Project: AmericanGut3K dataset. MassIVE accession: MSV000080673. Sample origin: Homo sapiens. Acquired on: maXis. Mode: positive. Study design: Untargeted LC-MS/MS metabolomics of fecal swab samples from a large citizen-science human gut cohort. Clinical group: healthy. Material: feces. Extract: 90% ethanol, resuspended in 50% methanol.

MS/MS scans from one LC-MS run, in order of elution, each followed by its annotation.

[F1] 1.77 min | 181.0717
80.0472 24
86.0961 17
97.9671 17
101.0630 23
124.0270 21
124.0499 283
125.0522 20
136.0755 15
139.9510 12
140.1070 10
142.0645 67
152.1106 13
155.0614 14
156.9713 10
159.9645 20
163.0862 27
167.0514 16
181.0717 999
Ion C7H9N4O2+, likely [M+H]+ of C7H8N4O2; structure open.
Candidates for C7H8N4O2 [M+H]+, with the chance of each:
  Theophylline, Cn1c(=O)c2[nH]cnc2n(C)c1=O (0.33)
  Cn1c2ncnc-2c(O)n(C)c1=O (0.07)
  Paraxanthine, Cn1c(O)nc2ncn(C)c2c1=O (0.05)
  none of these (0.55)
Peak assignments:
  m/z 181.0717 C7H9N4O2+ (precursor)
  m/z 124.0499 C5H6N3O+

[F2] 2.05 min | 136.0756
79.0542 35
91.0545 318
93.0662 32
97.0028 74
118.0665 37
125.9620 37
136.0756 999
Ion formula C8H10NO+; adduct and structure open.
Peak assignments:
  m/z 136.0756 C8H10NO+ (precursor)
  m/z 91.0545 C7H7+
  m/z 79.0542 C6H7+

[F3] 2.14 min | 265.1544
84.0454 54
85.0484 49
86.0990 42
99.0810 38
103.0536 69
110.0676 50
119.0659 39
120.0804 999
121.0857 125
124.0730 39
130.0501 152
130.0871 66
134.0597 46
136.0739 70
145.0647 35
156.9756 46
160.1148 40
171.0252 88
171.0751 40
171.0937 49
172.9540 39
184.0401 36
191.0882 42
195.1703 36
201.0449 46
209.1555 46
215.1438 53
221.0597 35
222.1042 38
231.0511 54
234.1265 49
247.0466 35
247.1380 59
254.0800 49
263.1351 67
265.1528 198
Ion C14H21N2O3+, likely [M+H]+ of C14H20N2O3; structure open. Class: Carboxylic acids and derivatives.
Peak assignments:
  m/z 265.1528 C14H21N2O3+ (precursor)
  m/z 171.0751 C7H11N2O3+
  m/z 134.0597 C8H8NO+
  m/z 130.0501 C5H8NO3+
  m/z 120.0804 C8H10N+
  m/z 103.0536 C8H7+

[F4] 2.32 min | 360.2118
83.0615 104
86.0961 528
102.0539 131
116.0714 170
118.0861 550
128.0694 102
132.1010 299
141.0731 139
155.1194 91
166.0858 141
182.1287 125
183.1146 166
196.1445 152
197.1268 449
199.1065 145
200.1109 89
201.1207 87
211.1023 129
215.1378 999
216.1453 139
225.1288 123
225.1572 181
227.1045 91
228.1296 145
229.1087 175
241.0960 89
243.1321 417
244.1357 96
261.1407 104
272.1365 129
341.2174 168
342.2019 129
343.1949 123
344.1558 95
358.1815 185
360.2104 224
Ion C16H30N3O6+, likely [M+H]+ of C16H29N3O6; structure open.
Candidates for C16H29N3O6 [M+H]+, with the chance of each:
  Glu-Leu-Val, CC(C)CC(NC(=O)C(N)CCC(=O)O)C(=O)NC(C(=O)O)C(C)C (0.07)
  Glu-Ile-Val, CCC(C)C(NC(=O)C(N)CCC(=O)O)C(=O)NC(C(=O)O)C(C)C (0.06)
  none of these (0.87)
Peak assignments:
  m/z 360.2104 C16H30N3O6+ (precursor)
  m/z 342.2019 C16H28N3O5+
  m/z 272.1365 C12H20N2O5+•
  m/z 229.1087 C14H15NO2+•
  m/z 215.1378 C10H19N2O3+
  m/z 199.1065 C9H15N2O3+
  m/z 196.1445 C10H18N3O+
  m/z 182.1287 C9H16N3O+
  m/z 166.0858 C9H12NO2+
  m/z 132.1010 C6H14NO2+
  m/z 128.0694 C6H10NO2+
  m/z 118.0861 C5H12NO2+
  m/z 102.0539 C4H8NO2+
  m/z 86.0961 C5H12N+

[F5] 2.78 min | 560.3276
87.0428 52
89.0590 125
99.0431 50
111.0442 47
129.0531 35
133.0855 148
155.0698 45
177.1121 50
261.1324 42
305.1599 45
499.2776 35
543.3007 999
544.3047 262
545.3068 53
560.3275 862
Ion C24H50NO13+, likely [M+NH4]+ of C24H46O13; structure open.
Peak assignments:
  m/z 560.3275 C24H50NO13+ (precursor)
  m/z 543.3007 C24H47O13+
  m/z 261.1324 C12H21O6+
  m/z 177.1121 C8H17O4+
  m/z 155.0698 C8H11O3+
  m/z 133.0855 C6H13O3+
  m/z 111.0442 C6H7O2+
  m/z 99.0431 C5H7O2+
  m/z 89.0590 C4H9O2+

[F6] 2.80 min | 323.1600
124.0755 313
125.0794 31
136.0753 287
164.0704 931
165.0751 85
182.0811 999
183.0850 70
Ion formula probably C16H23N2O5+.
Peak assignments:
  m/z 182.0811 C9H12NO3+
  m/z 164.0704 C9H10NO2+
  m/z 136.0753 C8H10NO+
  m/z 124.0755 C7H10NO+

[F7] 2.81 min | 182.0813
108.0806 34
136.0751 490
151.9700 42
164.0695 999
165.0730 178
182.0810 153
Ion C9H12NO3+, likely [M+H]+ of C9H11NO3; structure open.
Peak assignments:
  m/z 182.0810 C9H12NO3+ (precursor)
  m/z 164.0695 C9H10NO2+
  m/z 136.0751 C8H10NO+

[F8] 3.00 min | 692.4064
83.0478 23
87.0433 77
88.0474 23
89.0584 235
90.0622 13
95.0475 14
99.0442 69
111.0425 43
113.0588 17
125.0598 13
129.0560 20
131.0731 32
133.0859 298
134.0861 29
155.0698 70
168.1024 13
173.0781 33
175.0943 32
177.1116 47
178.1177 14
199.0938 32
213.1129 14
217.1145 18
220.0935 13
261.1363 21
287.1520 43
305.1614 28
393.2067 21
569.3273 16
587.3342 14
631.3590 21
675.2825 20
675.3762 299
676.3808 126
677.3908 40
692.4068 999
Ion C30H62NO16+, likely [M+NH4]+ of C30H58O16; structure open.
Candidates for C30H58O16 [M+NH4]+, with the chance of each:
  OCCOCCOCCOCCOCCOCCOC1COC2C(OCCOCCOCCOCCOCCOCCO)COC12 (in silico) (0.08)
  O=C(O)CCCCC(=O)OCCOCCOCCOCCOCCOCCOCCOCCOCCOCCOCCOCCO (0.04)
  O=C(CCCCC(=O)OCCOCCOCCOCCOCCOCCO)OCCOCCOCCOCCOCCOCCO (in silico) (0.03)
  none of these (0.85)
Peak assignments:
  m/z 692.4068 C30H62NO16+ (precursor)
  m/z 675.3762 C30H59O16+
  m/z 177.1116 C8H17O4+
  m/z 168.1024 C9H14NO2+
  m/z 155.0698 C8H11O3+
  m/z 133.0859 C6H13O3+
  m/z 125.0598 C7H9O2+
  m/z 113.0588 C6H9O2+
  m/z 99.0442 C5H7O2+
  m/z 87.0433 C4H7O2+

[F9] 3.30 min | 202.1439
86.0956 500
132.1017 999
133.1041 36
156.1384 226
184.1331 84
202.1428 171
Ion C10H20NO3+, likely [M+H]+ of C10H19NO3; structure open. Class: Carboxylic acids and derivatives.
Candidates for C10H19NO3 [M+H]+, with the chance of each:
  3-methyl-2-(2-methylpropanoylamino)pentanoic acid, CCC(C)C(NC(=O)C(C)C)C(=O)O (0.06)
  C4:0 N-Acyl Leucine, CCCC(=O)NC(CC(C)C)C(=O)O (0.04)
  none of these (0.90)
Peak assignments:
  m/z 202.1428 C10H20NO3+ (precursor)
  m/z 184.1331 C10H18NO2+
  m/z 156.1384 C9H18NO+
  m/z 132.1017 C6H14NO2+
  m/z 86.0956 C5H12N+

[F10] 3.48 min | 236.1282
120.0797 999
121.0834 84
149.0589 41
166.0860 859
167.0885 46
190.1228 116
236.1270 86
Ion formula probably C13H18NO3+.
Candidates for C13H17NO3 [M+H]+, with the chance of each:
  2-(2-methylpropanoylamino)-3-phenylpropanoic acid, CC(C)C(=O)NC(Cc1ccccc1)C(=O)O (0.29)
  Phe-C4:0, CCCC(=O)NC(Cc1ccccc1)C(=O)O (0.16)
  none of these (0.55)
Peak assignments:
  m/z 236.1270 C13H18NO3+ (precursor)
  m/z 190.1228 C12H16NO+
  m/z 166.0860 C9H12NO2+
  m/z 149.0589 C9H9O2+
  m/z 120.0797 C8H10N+

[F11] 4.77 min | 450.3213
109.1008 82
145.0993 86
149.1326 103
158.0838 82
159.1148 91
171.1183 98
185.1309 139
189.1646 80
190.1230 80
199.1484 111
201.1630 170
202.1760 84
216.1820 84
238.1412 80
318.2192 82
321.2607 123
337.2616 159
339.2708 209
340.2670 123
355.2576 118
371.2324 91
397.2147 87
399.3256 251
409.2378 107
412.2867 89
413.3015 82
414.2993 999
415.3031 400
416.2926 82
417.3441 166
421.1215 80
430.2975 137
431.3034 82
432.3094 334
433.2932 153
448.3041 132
Ion formula C26H44NO5+; adduct and structure open. May be an in-source fragment.
Peak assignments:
  m/z 433.2932 C26H41O5+
  m/z 432.3094 C26H42NO4+
  m/z 414.2993 C26H40NO3+
  m/z 337.2616 C20H35NO3+•
  m/z 201.1630 C15H21+
  m/z 199.1484 C15H19+
  m/z 190.1230 C12H16NO+
  m/z 149.1326 C11H17+
  m/z 109.1008 C8H13+

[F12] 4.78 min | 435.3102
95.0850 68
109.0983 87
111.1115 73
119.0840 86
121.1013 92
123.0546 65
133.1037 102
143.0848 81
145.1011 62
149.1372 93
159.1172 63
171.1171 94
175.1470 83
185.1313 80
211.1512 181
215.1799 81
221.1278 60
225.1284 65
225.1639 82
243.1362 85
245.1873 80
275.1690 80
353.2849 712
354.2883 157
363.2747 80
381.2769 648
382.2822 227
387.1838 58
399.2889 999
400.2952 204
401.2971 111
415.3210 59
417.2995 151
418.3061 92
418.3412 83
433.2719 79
Ion formula C26H43O5+; adduct and structure open. Class: Steroids and steroid derivatives.
Peak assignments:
  m/z 417.2995 C26H41O4+
  m/z 399.2889 C26H39O3+
  m/z 381.2769 C26H37O2+
  m/z 225.1639 C17H21+
  m/z 215.1799 C16H23+
  m/z 185.1313 C14H17+
  m/z 175.1470 C13H19+
  m/z 171.1171 C13H15+
  m/z 159.1172 C12H15+
  m/z 145.1011 C11H13+
  m/z 143.0848 C11H11+
  m/z 121.1013 C9H13+
  m/z 95.0850 C7H11+

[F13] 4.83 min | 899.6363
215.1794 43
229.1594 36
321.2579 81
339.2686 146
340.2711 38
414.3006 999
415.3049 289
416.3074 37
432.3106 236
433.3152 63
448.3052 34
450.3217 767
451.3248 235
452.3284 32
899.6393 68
Ion formula C52H87N2O10+; adduct and structure open. Class: Steroids and steroid derivatives.
Peak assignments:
  m/z 899.6393 C52H87N2O10+ (precursor)
  m/z 450.3217 C26H44NO5+
  m/z 432.3106 C26H42NO4+
  m/z 414.3006 C26H40NO3+
  m/z 339.2686 C24H35O+
  m/z 321.2579 C24H33+
  m/z 215.1794 C16H23+

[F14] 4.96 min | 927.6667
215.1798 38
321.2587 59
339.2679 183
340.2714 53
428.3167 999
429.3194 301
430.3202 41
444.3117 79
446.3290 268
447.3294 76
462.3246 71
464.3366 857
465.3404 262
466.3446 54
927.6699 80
Ion formula C54H91N2O10+; adduct and structure open. Class: Steroids and steroid derivatives.
Peak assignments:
  m/z 927.6699 C54H91N2O10+ (precursor)
  m/z 464.3366 C27H46NO5+
  m/z 446.3290 C30H42N2O+•
  m/z 428.3167 C30H40N2+•
  m/z 339.2679 C24H35O+

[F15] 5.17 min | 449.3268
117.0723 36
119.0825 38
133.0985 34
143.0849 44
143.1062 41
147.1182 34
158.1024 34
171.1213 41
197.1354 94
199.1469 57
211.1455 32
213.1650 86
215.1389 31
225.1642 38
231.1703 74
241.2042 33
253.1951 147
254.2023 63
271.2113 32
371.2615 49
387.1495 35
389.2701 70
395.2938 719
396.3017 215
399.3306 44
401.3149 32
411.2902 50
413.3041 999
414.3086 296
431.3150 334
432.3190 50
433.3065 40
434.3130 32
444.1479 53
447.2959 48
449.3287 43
Ion formula C27H45O5+; adduct and structure open.
Peak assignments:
  m/z 449.3287 C27H45O5+ (precursor)
  m/z 431.3150 C27H43O4+
  m/z 413.3041 C27H41O3+
  m/z 396.3017 C27H40O2+•
  m/z 395.2938 C27H39O2+
  m/z 199.1469 C15H19+
  m/z 143.1062 C8H15O2+
  m/z 143.0849 C11H11+

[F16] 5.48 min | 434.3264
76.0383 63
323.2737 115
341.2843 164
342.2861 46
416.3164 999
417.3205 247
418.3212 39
Putatively Glycolithocholic acid (C26H43NO4, [M+H]+): CC(CCC(=O)NCC(=O)O)C1CCC2C3CCC4CC(O)CCC4(C)C3CCC12C A positional isomer or stereoisomer could give the same spectrum. Compound class: Lipids and lipid-like molecules > Steroids and steroid derivatives.
Peak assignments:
  m/z 416.3164 C26H42NO3+
  m/z 341.2843 C24H37O+
  m/z 323.2737 C24H35+
  m/z 76.0383 C2H6NO2+

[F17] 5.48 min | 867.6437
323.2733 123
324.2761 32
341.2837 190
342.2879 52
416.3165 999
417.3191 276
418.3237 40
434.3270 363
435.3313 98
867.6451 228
Ion formula C52H87N2O8+; adduct and structure open. Class: Steroids and steroid derivatives.
Peak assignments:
  m/z 867.6451 C52H87N2O8+ (precursor)
  m/z 434.3270 C26H44NO4+
  m/z 416.3165 C26H42NO3+
  m/z 341.2837 C24H37O+
  m/z 323.2733 C24H35+

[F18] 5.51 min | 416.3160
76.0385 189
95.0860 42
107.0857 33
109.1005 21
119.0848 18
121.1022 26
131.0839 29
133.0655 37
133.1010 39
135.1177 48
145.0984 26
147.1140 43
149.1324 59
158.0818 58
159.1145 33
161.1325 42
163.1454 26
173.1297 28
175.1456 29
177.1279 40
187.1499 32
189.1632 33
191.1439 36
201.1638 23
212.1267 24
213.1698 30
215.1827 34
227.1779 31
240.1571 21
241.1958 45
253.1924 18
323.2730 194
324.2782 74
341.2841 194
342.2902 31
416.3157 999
Ion formula C26H42NO3+; adduct and structure open. Class: Steroids and steroid derivatives.
Peak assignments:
  m/z 416.3157 C26H42NO3+ (precursor)
  m/z 341.2841 C24H37O+
  m/z 323.2730 C24H35+
  m/z 212.1267 C11H18NO3+
  m/z 201.1638 C15H21+
  m/z 189.1632 C14H21+
  m/z 177.1279 C12H17O+
  m/z 161.1325 C12H17+
  m/z 158.0818 C7H12NO3+
  m/z 149.1324 C11H17+
  m/z 133.1010 C10H13+
  m/z 133.0655 C9H9O+
  m/z 119.0848 C9H11+
  m/z 109.1005 C8H13+
  m/z 107.0857 C8H11+
  m/z 95.0860 C7H11+
  m/z 76.0385 C2H6NO2+
